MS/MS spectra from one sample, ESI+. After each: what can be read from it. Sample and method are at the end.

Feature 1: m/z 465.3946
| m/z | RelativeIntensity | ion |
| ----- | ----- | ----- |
| 57.0704 | 100 | C4H9+ |
| 67.0545 | 37 | C5H7+ |
| 69.0702 | 39 | C5H9+ |
| 71.0857 | 49 | C5H11+ |
| 81.0701 | 52 | C6H9+ |
| 83.0855 | 47 | C6H11+ |
| 95.0856 | 75 | C7H11+ |
| 121.1015 | 38 | C9H13+ |
| 423.3087 | 49 |  |
| 465.3941 | 80 | precursor |
Assignment: Likely formula C29H54O5 ([M+H-H2O]+, ion C29H53O4+). Likely class: Glycerolipids. (p = 0.94). Observed at 547 s.

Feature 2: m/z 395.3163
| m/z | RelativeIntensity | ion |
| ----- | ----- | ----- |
| 67.0547 | 33 | C5H7+ |
| 69.0702 | 44 | C5H9+ |
| 71.0495 | 100 | C4H7O+ |
| 81.0702 | 52 | C6H9+ |
| 83.0857 | 43 | C6H11+ |
| 95.0857 | 48 | C7H11+ |
| 97.1014 | 32 | C7H13+ |
| 121.1012 | 34 | C9H13+ |
| 135.1170 | 37 | C10H15+ |
| 395.3181 | 54 | precursor |
Assignment: The ion is C24H43O4+. (p = 0.97). Observed at 544 s.

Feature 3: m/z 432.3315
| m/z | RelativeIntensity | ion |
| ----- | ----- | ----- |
| 57.0704 | 23 | C4H9+ |
| 71.0495 | 55 | C4H7O+ |
| 71.0858 | 59 | C5H11+ |
| 99.0805 | 43 | C6H11O+ |
| 120.0808 | 27 |  |
| 155.1431 | 33 | C10H19O+ |
| 166.0868 | 29 | C9H12NO2+ |
| 243.1593 | 86 | C13H23O4+ |
| 299.2215 | 100 | C17H31O4+ |
| 327.2527 | 82 | C19H35O4+ |
Assignment: The ion is C23H46NO6+. (p = 1.00). Observed at 547 s.

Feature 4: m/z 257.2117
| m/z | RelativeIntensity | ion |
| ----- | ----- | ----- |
| 57.0340 | 11 | C3H5O+ |
| 57.0704 | 95 | C4H9+ |
| 71.0857 | 48 | C5H11+ |
| 81.0702 | 12 | C6H9+ |
| 83.0858 | 13 | C6H11+ |
| 85.1013 | 29 | C6H13+ |
| 95.0857 | 53 | C7H11+ |
| 109.1014 | 27 | C8H13+ |
| 175.0157 | 13 |  |
| 257.2110 | 100 | precursor |
Assignment: The ion is C15H29O3+. Likely class: Glycerolipids. (p = 1.00). Observed at 545 s.

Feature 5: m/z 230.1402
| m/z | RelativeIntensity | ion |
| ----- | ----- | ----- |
| 57.0339 | 4 |  |
| 70.0654 | 5 | C4H8N+ |
| 71.0860 | 5 | C5H11+ |
| 95.0857 | 5 | C7H11+ |
| 148.0871 | 20 | C8H10N3+ |
| 149.0824 | 10 | C7H9N4+ |
| 172.0866 | 4 | C10H10N3+ |
| 189.1142 | 19 | C10H13N4+ |
| 190.0964 | 5 |  |
| 230.1415 | 100 | precursor |
Assignment: Ion formula probably C12H16N5+. (p = 0.74). Observed at 547 s.

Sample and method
Organism: Escherichia coli
Acquired on: Q Exactive
Preparation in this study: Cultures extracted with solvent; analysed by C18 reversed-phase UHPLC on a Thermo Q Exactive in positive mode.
Method: C18 RP-UHPLC positive, Q Exactive
Study: cheese cultures - Jan 2018
MassIVE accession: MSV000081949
